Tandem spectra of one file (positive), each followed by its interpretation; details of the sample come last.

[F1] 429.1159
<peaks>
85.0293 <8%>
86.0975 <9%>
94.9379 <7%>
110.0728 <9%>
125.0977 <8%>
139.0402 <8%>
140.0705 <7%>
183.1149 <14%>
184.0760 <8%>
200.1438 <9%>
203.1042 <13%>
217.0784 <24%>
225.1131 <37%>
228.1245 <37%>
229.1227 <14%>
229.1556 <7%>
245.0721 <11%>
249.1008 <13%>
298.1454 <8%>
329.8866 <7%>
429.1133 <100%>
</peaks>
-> No annotation. tR 0.9 min.

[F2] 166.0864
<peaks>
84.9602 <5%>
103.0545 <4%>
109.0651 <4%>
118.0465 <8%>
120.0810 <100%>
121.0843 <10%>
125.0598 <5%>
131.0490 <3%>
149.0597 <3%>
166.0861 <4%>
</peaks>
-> Losses: H3N (ammonia) to 149.0597, CH2O2 (formic acid (or H2O + CO)) to 120.0810. Characteristic ions: 120.0810 phenylalanine immonium. [M+H]+ of C9H11NO2. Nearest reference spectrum Phenylalanine, c1cccc(CC(N)C(=O)O)c1; the fit is partial, so an isomer is as likely. Belongs to Organic acids and derivatives > Carboxylic acids and derivatives. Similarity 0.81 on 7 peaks. tR 0.9 min.

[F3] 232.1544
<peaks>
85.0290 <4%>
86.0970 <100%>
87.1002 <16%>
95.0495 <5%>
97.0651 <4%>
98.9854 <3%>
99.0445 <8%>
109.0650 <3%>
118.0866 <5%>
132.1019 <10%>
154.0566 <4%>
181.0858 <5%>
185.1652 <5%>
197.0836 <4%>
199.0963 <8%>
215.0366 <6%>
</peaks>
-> Fragment formulas: 132.1019 C6H14NO2+, 99.0445 C5H7O2+, 86.0970 C5H12N+. The ion is C11H22NO4+. Class: Carboxylic acids and derivatives. Estimated probability 1.00. tR 0.9 min.

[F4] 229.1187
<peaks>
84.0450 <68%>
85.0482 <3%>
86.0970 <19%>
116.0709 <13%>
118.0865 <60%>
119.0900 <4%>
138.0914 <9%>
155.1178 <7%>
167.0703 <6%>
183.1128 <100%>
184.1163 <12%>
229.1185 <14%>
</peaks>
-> Neutral losses: CH2O2 (formic acid (or H2O + CO)) to 183.1128. Putatively Pyroglutamylvaline (C10H16N2O4, [M+H]+): CC(C)C(NC(=O)C1CCC(=O)N1)C(=O)O. Class: Organic acids and derivatives / Carboxylic acids and derivatives. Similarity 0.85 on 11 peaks. tR 1.0 min.

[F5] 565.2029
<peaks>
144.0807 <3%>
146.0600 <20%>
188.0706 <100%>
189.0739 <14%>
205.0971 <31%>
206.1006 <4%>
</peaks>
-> No confident match or formula. tR 1.1 min.

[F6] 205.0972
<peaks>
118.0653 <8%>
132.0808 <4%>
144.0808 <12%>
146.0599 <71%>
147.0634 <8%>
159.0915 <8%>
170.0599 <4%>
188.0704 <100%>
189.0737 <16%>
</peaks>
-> Peaks explained: 188.0704 C11H10NO2+, 146.0599 C9H8NO+. [M+H]+ of Tryptophan (C11H12N2O2); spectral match. NC(Cc1c[nH]c2ccccc12)C(=O)O Could also be O=C(O)CNCc1c[nH]c2ccccc12. Class: Organoheterocyclic compounds / Indoles and derivatives. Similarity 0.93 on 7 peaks. Co-elutes with F5, which gives this ion as a fragment: possibly formed in the source. tR 1.1 min.

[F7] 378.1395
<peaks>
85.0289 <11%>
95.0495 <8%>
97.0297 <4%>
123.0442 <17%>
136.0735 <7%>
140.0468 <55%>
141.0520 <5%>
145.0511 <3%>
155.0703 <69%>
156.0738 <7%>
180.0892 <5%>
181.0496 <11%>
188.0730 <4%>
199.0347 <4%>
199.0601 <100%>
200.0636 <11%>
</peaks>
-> [M+NH4]+ of C15H20O10: Glucosyringic acid, COc1cc(C(=O)O)cc(OC)c1OC1OC(CO)C(O)C(O)C1O, or an isomer much like it. Class: Tannins. Estimated probability 0.94. tR 1.1 min.
Structure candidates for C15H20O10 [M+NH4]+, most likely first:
- Glucosyringic acid, COc1cc(C(=O)O)cc(OC)c1OC1OC(CO)C(O)C(O)C1O: 0.40
- Benzoic acid + 1O, 2MeO, O-Hex, COc1cc(C(=O)OC2OC(CO)C(O)C(O)C2O)cc(OC)c1O: 0.12
- other: 0.48

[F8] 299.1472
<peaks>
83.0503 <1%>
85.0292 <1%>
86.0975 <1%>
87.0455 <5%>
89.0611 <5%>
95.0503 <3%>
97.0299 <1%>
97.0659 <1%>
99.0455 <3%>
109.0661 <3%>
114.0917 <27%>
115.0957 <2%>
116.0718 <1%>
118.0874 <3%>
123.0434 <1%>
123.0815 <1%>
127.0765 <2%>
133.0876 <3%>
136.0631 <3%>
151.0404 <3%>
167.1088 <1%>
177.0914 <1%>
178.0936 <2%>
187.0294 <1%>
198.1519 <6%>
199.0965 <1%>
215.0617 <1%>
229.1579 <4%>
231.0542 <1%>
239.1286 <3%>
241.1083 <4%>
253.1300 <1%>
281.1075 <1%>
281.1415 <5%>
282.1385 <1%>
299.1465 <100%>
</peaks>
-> Unassigned. tR 1.1 min.

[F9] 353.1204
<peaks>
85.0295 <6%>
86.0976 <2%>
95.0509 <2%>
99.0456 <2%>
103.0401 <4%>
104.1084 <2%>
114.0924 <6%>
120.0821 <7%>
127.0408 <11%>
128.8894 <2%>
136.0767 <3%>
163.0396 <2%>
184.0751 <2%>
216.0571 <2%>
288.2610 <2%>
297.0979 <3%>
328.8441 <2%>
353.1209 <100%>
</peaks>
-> Unknown. tR 1.1 min.

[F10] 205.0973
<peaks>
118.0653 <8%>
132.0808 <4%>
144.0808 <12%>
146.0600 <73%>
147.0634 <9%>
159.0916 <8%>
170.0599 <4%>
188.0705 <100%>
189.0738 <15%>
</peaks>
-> Fragments: 188.0705 C11H10NO2+, 146.0600 C9H8NO+, 144.0808 C10H10N+, 118.0653 C8H8N+. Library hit: Tryptophan; C11H12N2O2; [M+H]+; NC(Cc1c[nH]c2ccccc12)C(=O)O. Ambiguous: O=C(O)CNCc1c[nH]c2ccccc12 fits too. (Organoheterocyclic compounds > Indoles and derivatives). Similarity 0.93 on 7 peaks. tR 1.2 min.

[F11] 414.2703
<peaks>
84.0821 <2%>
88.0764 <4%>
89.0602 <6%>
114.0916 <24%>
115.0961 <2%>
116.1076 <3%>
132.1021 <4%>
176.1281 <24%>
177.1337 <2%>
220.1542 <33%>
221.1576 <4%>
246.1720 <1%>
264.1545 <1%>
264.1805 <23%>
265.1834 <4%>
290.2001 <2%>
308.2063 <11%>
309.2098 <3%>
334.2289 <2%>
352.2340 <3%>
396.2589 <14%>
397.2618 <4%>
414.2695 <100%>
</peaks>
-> Fragments: 396.2589 C18H38NO8+, 308.2063 C14H30NO6+, 264.1805 C12H26NO5+, 220.1542 C10H22NO4+, 176.1281 C8H18NO3+, 114.0916 C6H12NO+. Best ion formula, uncertain: C18H40NO9+. Estimated probability 0.82. tR 1.2 min.

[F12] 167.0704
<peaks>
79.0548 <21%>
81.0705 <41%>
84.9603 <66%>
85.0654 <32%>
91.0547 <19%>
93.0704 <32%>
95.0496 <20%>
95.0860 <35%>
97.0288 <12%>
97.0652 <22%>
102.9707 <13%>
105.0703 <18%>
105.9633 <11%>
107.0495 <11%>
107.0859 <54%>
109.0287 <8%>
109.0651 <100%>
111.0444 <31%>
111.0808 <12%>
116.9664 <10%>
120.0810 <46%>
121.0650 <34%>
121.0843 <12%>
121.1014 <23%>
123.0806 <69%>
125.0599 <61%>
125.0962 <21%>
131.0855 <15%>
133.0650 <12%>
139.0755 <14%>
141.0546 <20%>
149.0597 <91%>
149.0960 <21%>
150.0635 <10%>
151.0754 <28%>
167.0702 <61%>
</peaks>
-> Fragment formulas: 149.0597 C9H9O2+, 123.0806 C8H11O+, 109.0651 C7H9O+. Formula only (level 4): ion C9H11O3+; adduct uncertain. tR 1.2 min.

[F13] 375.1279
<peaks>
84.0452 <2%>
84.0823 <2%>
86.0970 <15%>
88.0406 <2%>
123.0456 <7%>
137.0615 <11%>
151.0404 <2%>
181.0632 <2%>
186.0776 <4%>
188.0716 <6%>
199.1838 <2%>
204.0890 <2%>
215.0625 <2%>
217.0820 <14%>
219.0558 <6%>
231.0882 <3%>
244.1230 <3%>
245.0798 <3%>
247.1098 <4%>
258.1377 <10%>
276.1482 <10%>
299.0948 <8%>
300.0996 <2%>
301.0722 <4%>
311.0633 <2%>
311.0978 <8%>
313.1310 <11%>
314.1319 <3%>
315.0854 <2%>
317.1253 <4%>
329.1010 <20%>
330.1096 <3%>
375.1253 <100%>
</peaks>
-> Unassigned. tR 1.2 min.

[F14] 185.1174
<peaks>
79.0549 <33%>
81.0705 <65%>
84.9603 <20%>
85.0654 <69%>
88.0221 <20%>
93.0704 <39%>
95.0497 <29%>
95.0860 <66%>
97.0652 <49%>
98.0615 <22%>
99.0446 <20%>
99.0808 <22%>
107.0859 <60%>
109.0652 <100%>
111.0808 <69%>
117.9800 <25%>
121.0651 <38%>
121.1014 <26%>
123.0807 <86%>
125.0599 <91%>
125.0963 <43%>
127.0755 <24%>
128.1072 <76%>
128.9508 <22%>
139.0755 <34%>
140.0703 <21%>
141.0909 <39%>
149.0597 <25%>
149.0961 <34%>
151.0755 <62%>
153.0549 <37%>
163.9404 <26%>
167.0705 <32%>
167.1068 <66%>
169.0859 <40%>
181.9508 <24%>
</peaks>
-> Assigned ions: 167.1068 C10H15O2+, 125.0599 C7H9O2+, 123.0807 C8H11O+, 111.0808 C7H11O+, 109.0652 C7H9O+, 85.0654 C5H9O+. C10H17O3+; most likely C10H16O3 as [M+H]+. No structure assigned. Estimated probability 0.94. tR 1.2 min.

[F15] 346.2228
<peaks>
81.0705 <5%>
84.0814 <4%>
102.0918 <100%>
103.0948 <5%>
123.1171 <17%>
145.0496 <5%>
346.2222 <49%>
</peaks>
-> Main product ions: 123.1171 C9H15+, 102.0918 C5H12NO+. C17H32NO6+; most likely C17H31NO6 as [M+H]+. No structure assigned. Estimated probability 0.99. tR 1.2 min.
Structure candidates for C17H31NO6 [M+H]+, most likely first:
- CC1(C)CC(OC(=O)CCC(=O)OCCO)CC(C)(C)N1CCO (in silico): 0.16
- CC1(C)CC(OCCOC(=O)CCC(=O)O)CC(C)(C)N1CCO (in silico): 0.05
- other: 0.79

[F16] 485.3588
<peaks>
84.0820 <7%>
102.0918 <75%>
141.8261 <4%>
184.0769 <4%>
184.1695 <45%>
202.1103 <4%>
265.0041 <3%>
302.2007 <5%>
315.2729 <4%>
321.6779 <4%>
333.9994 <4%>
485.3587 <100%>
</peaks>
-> Peaks explained: 184.1695 C11H22NO+, 184.0769 C12H10NO+, 102.0918 C5H12NO+. C26H49N2O6+; most likely C26H48N2O6 as [M+H]+. No structure assigned. Estimated probability 0.95. tR 1.2 min.
Structure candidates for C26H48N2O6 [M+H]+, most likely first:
- CC1(C)CC(OC(=O)CCC(=O)OC2CC(C)(C)N(CCO)C(C)(C)C2)CC(C)(C)N1CCO: 0.49
- CCON1C(C)(C)CC(OC(=O)CCC(=O)OC2CC(C)(C)N(OCC)C(C)(C)C2)CC1(C)C: 0.05
- other: 0.46

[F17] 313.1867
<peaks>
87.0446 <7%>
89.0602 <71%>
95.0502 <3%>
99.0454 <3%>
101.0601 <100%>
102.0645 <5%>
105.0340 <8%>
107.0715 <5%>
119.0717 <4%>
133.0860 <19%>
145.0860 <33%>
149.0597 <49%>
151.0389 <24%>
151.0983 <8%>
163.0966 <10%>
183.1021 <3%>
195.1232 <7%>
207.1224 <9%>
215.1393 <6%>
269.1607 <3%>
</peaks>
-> Fragments: 163.0966 C7H15O4+, 151.0389 C8H7O3+, 149.0597 C9H9O2+, 145.0860 C7H13O3+, 101.0601 C5H9O2+, 89.0602 C4H9O2+. C13H29O8+; most likely C13H28O8 as [M+H]+. No structure assigned. Class: Glycerolipids. Estimated probability 0.97. tR 1.3 min.

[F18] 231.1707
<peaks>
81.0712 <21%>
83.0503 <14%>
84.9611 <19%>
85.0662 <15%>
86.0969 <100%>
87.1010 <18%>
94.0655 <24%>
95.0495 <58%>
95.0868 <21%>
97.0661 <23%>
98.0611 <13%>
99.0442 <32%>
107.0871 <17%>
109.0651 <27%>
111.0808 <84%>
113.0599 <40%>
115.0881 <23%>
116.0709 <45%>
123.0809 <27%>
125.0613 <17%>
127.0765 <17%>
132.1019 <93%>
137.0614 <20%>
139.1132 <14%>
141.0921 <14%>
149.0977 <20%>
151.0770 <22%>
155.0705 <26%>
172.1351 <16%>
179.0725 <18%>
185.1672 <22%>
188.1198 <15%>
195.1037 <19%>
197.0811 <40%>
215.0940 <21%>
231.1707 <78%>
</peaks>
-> Fragment formulas: 132.1019 C6H14NO2+, 111.0808 C7H11O+, 86.0969 C5H12N+. C11H23N2O3+; most likely C11H22N2O3 as [M+H]+. No structure assigned. Class: Carboxylic acids and derivatives. Estimated probability 0.90. tR 1.3 min.

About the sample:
Species: Homo sapiens
MS platform: Q Exactive
Preparation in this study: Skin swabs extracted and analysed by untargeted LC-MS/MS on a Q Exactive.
Material: skin swab
Data set: MS Person Group 2
Accession: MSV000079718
